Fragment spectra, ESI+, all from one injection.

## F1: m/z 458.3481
strong (>30%): 315.179 [C16H27O6+ (loss of C9H21N)] 441.320 [C25H45O6+ (loss of NH3)] 458.346 [C25H48NO6+ precursor]
medium (5-30%): 121.065 [C8H9O+] 133.086 165.090 [C10H13O2+] 291.233
weak (<5%): 89.059 209.116 [C12H17O3+] 247.204
Annotation?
Likely formula C25H44O6 ([M+NH4]+, ion C25H48NO6+). Likely class: Benzene and substituted derivatives. tR 1.5 min.
Possible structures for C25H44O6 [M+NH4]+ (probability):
CCCCCCC(C)(C)c1ccc(OCCOCCOCCOCCOCCO)cc1 (0.50)
CCCCCCCCCc1ccc(OCCOCCOCCOCCOCCO)cc1 (0.06)
CCC(C)CCC(CC)c1ccc(OCCOCCOCCOCCOCCO)cc1 (0.04)
CCCCCC(C)(CC)c1ccc(OCCOCCOCCOCCOCCO)cc1 (0.04)
other (0.36)

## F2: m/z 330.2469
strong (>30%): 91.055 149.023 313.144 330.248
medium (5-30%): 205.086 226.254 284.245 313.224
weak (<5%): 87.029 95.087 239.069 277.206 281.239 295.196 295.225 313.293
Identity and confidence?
Not annotated. tR 1.6 min.

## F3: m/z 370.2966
strong (>30%): 157.101 [C12H13+] 227.127 [C12H19O4+ (loss of C9H21N)] 370.294 [C21H40NO4+ precursor]
medium (5-30%): 85.101 [C6H13+] 121.064 [C8H9O+] 141.074 142.076 [C11H10+•] 165.090 [C10H13O2+] 203.104 203.142 [C14H19O+ (loss of C7H21NO3)] 335.293 352.319 353.248 353.267 [C21H37O4+ (loss of NH3)] 353.343
weak (<5%): 88.113 89.057 119.090
Which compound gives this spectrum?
Likely formula C21H36O4 ([M+NH4]+, ion C21H40NO4+). tR 1.6 min.
Possible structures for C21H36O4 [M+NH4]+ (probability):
CCCCCCC(C)(C)c1ccc(OCCOCCOCCO)cc1 (0.38)
other (0.62)

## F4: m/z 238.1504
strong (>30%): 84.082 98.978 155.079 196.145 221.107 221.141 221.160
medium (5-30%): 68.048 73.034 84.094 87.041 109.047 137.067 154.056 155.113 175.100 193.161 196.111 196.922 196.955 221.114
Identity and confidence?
Unassigned. tR 1.6 min.

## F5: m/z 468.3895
strong (>30%): 283.175 [C12H27O7+ (loss of C12H27N)] 468.390 [C24H54NO7+ precursor]
medium (5-30%): 89.061 133.086 177.112 451.364 [C24H51O7+ (loss of NH3)]
Annotation?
Likely formula C24H50O7 ([M+NH4]+, ion C24H54NO7+). tR 1.6 min.
Possible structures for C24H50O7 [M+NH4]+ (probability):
Hexaethylene glycol monododecyl ether, CCCCCCCCCCCCOCCOCCOCCOCCOCCOCCO (0.45)
CCCCCCCCCCC(C)OCCOCCOCCOCCOCCOCCO (in silico) (0.04)
CCCCCCCC(CCCC)OCCOCCOCCOCCOCCOCCO (0.03)
other (0.48)

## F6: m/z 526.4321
strong (>30%): 327.202 [C14H31O8+ (loss of C13H29N)] 526.432 [C27H60NO8+ precursor]
medium (5-30%): 89.061 133.086 177.111 509.406 [C27H57O8+ (loss of NH3)]
weak (<5%): 283.175 [C12H27O7+]
What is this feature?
Likely formula C27H56O8 ([M+NH4]+, ion C27H60NO8+). Likely class: Organooxygen compounds. tR 2.0 min.

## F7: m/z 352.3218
strong (>30%): 335.294 [C22H39O2+ (loss of NH3)] 352.321 [C22H42NO2+ precursor]
medium (5-30%): 74.097 317.281
weak (<5%): 67.056 81.073 95.084 [C7H11+] 109.101 [C8H13+] 123.117 [C9H15+] 133.104 161.133 [C12H17+ (loss of C10H25NO2)] 251.201 [C16H27O2+ (loss of C6H15N)]
Which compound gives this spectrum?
Ion formula C22H42NO2+; adduct and structure open. tR 2.0 min.

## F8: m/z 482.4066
strong (>30%): 283.175 [C12H27O7+ (loss of C13H29N)] 465.379 [C25H53O7+ (loss of NH3)] 482.405 [C25H56NO7+ precursor]
medium (5-30%): 89.061 133.086 177.111
Identity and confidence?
Likely formula C25H52O7 ([M+NH4]+, ion C25H56NO7+). tR 2.0 min.
Possible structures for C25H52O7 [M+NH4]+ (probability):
CCCCCCCCCCCCCOCCOCCOCCOCCOCCOCCO (0.22)
CCCCCCCCCCCC(C)OCCOCCOCCOCCOCCOCCO (in silico) (0.10)
other (0.68)

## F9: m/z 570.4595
strong (>30%): 371.228 [C16H35O9+ (loss of C13H29N)] 570.457 [C29H64NO9+ precursor]
medium (5-30%): 133.085 [C6H13O3+] 553.432 [C29H61O9+ (loss of NH3)]
weak (<5%): 89.060 [C4H9O2+] 177.112 [C8H17O4+] 283.176 [C12H27O7+] 327.202 [C14H31O8+]
Identity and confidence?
Likely formula C29H60O9 ([M+NH4]+, ion C29H64NO9+). tR 2.0 min.
Possible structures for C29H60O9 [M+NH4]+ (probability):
CCCCCCCCCCCC(C)OCCOCCOCCOCCOCCOCCOCCOCCO (0.23)
CCCCCCCCCCCCCOCCOCCOCCOCCOCCOCCOCCOCCO (0.06)
CCCCCCC(CCCCCC)OCCOCCOCCOCCOCCOCCOCCOCCO (in silico) (0.03)
other (0.68)

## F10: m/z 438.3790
strong (>30%): 239.149 [C10H23O6+ (loss of C13H29N)] 421.353 [C23H49O6+ (loss of NH3)] 438.381 [C23H52NO6+ precursor]
medium (5-30%): 89.061 133.086 177.111
Identity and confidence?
Likely formula C23H48O6 ([M+NH4]+, ion C23H52NO6+). Likely class: Organooxygen compounds. tR 2.1 min.
Possible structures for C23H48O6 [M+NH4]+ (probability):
2-[2-[2-[2-(2-tridecoxyethoxy)ethoxy]ethoxy]ethoxy]ethanol, CCCCCCCCCCCCCOCCOCCOCCOCCOCCO (0.20)
CCCCCCCCCCCC(C)OCCOCCOCCOCCOCCO (in silico) (0.08)
CC(C)CC(C)CCCC(C)CCOCCOCCOCCOCCOCCO (0.03)
other (0.69)

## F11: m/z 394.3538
strong (>30%): 195.122 [C8H19O5+ (loss of C13H29N)] 377.327 [C21H45O5+ (loss of NH3)] 394.354 [C21H48NO5+ precursor]
medium (5-30%): 89.059 133.085 177.111
weak (<5%): 151.096 [C6H15O4+]
Annotation?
Likely formula C21H44O5 ([M+NH4]+, ion C21H48NO5+). tR 2.1 min.
Possible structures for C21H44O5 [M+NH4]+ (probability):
2-[2-[2-(2-tridecoxyethoxy)ethoxy]ethoxy]ethanol, CCCCCCCCCCCCCOCCOCCOCCOCCO (0.26)
2-[2-[2-[2-(11-methyldodecoxy)ethoxy]ethoxy]ethoxy]ethanol, CC(C)CCCCCCCCCCOCCOCCOCCOCCO (0.03)
other (0.71)

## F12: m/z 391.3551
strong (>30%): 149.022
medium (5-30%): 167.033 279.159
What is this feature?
No annotation. tR 2.2 min.

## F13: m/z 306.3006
strong (>30%): 107.070 [C4H11O3+ (loss of C13H29N)] 289.273 [C17H37O3+ (loss of NH3)] 306.301 [C17H40NO3+ precursor]
medium (5-30%): 89.059
What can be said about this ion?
Likely formula C17H36O3 ([M+NH4]+, ion C17H40NO3+). tR 2.3 min.
Possible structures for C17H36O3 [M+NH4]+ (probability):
2-(2-tridecoxyethoxy)ethanol, CCCCCCCCCCCCCOCCOCCO (0.44)
2-[2-(11-methyldodecoxy)ethoxy]ethanol, CC(C)CCCCCCCCCCOCCOCCO (0.03)
other (0.53)

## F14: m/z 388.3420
strong (>30%): 129.054 [C6H9O3+] 371.316 [C22H43O4+ (loss of NH3)]
medium (5-30%): 101.060 [C5H9O2+] 111.043 [C6H7O2+] 147.065 [C6H11O4+] 241.179 259.191 [C14H27O4+ (loss of C8H19N)] 388.343 [C22H46NO4+ precursor]
Which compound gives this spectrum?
Ion formula C22H46NO4+; adduct and structure open. tR 2.4 min.

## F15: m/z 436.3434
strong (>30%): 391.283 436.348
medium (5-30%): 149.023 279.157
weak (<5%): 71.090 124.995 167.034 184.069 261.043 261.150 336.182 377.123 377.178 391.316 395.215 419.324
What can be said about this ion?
Unknown. tR 2.4 min.

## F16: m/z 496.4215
strong (>30%): 283.175 [C12H27O7+] 496.422 [C26H58NO7+ precursor]
medium (5-30%): 89.060 133.085 177.112 479.395 [C26H55O7+ (loss of NH3)]
What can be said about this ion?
Likely formula C26H54O7 ([M+NH4]+, ion C26H58NO7+). tR 2.4 min.
Possible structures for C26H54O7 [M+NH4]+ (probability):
3,6,9,12,15,18-Hexaoxadotriacontan-1-ol, CCCCCCCCCCCCCCOCCOCCOCCOCCOCCOCCO (0.30)
CCCCCCCCCCCCC(C)OCCOCCOCCOCCOCCOCCO (in silico) (0.07)
other (0.63)

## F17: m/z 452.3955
strong (>30%): 239.148 [C10H23O6+] 435.367 [C24H51O6+ (loss of NH3)] 452.395 [C24H54NO6+ precursor]
medium (5-30%): 89.060 133.085 177.112
Identity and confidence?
Likely formula C24H50O6 ([M+NH4]+, ion C24H54NO6+). tR 2.5 min.
Possible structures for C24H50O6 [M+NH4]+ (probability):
CCCCCCCCCCCCCCOCCOCCOCCOCCOCCO (0.43)
CCCCCCCCCCCCC(C)OCCOCCOCCOCCOCCO (in silico) (0.05)
other (0.52)

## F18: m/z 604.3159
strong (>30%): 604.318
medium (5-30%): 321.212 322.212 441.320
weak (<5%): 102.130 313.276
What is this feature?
Unassigned. tR 2.5 min.

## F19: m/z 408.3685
strong (>30%): 195.123 [C8H19O5+] 391.342 [C22H47O5+ (loss of NH3)] 408.371 [C22H50NO5+ precursor]
medium (5-30%): 89.060 133.085 149.023 177.113 391.287
weak (<5%): 167.035
Which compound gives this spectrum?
Likely formula C22H46O5 ([M+NH4]+, ion C22H50NO5+). tR 2.6 min.
Possible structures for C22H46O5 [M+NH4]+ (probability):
2-[2-[2-(2-tetradecoxyethoxy)ethoxy]ethoxy]ethanol, CCCCCCCCCCCCCCOCCOCCOCCOCCO (0.50)
other (0.50)

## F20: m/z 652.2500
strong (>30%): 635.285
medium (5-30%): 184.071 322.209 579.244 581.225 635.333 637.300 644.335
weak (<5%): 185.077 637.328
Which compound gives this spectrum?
No annotation. tR 2.6 min.

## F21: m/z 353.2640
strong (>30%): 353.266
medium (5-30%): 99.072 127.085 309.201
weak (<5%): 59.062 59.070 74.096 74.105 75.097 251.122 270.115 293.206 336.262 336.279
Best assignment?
No confident match or formula. tR 3.2 min.

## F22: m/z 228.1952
strong (>30%): 175.147 [C13H19+ (loss of 2 H2O + NH3)] 228.195 [C13H26NO2+ precursor]
medium (5-30%): 55.056 67.056 81.071 [C6H9+ (loss of C7H17NO2)] 83.086 [C6H11+ (loss of C7H15NO2)] 95.085 [C7H11+ (loss of C6H15NO2)] 109.101 [C8H13+ (loss of C5H13NO2)] 133.101 [C10H13+ (loss of C3H13NO2)] 147.116 [C11H15+ (loss of C2H11NO2)] 151.148 [C11H19+ (loss of C2H7NO2)] 169.971 193.158 [C13H21O+ (loss of H2O + NH3)] 211.165 211.178
weak (<5%): 69.071 [C5H9+ (loss of C8H17NO2)] 71.050 [C4H7O+ (loss of C9H19NO)] 79.053 [C6H7+ (loss of C7H19NO2)] 97.100 [C7H13+ (loss of C6H13NO2)] 119.086 [C9H11+ (loss of C4H15NO2)] 137.092 149.130
Best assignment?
Ion formula C13H26NO2+; adduct and structure open. tR 3.2 min.

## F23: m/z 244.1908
strong (>30%): 181.158 [C12H21O+ (loss of CH5NO2)] 227.164 [C13H23O3+ (loss of NH3)] 244.191 [C13H26NO3+ precursor]
medium (5-30%): 55.058 69.073 83.085 [C6H11+ (loss of C7H15NO3)] 95.085 [C7H11+ (loss of C6H15NO3)] 97.101 [C7H13+ (loss of C6H13NO3)] 107.085 [C8H11+ (loss of C5H15NO3)] 121.102 [C9H13+ (loss of C4H13NO3)] 143.053 163.147 [C12H19+ (loss of CH7NO3)] 180.175 [C12H22N+ (loss of CH2O2 + H2O)] 198.185 [C12H24NO+ (loss of CH2O2)] 208.168 [C13H22NO+ (loss of 2 H2O)] 226.176 227.203
weak (<5%): 67.056 81.071 [C6H9+ (loss of C7H17NO3)] 93.070 [C7H9+ (loss of C6H17NO3)] 111.080 [C7H11O+ (loss of C6H15NO2)] 173.132 [C13H17+ (loss of H9NO3)]
Which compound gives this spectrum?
Ion formula C13H26NO3+; adduct and structure open. Likely class: Fatty Acyls. tR 3.3 min.
Possible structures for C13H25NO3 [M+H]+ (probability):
13-amino-13-oxotridecanoic acid, NC(=O)CCCCCCCCCCCC(=O)O (in silico) (0.11)
other (0.89)

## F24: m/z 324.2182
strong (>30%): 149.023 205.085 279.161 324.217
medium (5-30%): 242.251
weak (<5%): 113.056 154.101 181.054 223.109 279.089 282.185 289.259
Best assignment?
No confident match or formula. tR 3.3 min.

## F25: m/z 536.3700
strong (>30%): 395.353 [C25H47O3+ (loss of C2H8NO4P)] 518.364 [C27H53NO6P+ (loss of H2O)]
medium (5-30%): 281.053 364.361 475.319 [C25H48O6P+ (loss of C2H7NO)] 503.107
weak (<5%): 402.263 [C17H41NO7P+ (loss of C10H14)]
Best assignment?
Fragments are those of a lysophosphatidylethanolamine. Mass fits LPE 22:1, C27H54NO7P, as [M+H]+. tR 3.5 min.

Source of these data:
Source: Homo sapiens
Genotype: PNPLA3 I148M variant overexpression
Material: HuH-7_Lok liver cell line cells
Medium: delipidated serum DMEM
Strain: HuH-7_Lok
Treatment: BSA-oleate
Dose: 200 µM oleate for 24 h
Title: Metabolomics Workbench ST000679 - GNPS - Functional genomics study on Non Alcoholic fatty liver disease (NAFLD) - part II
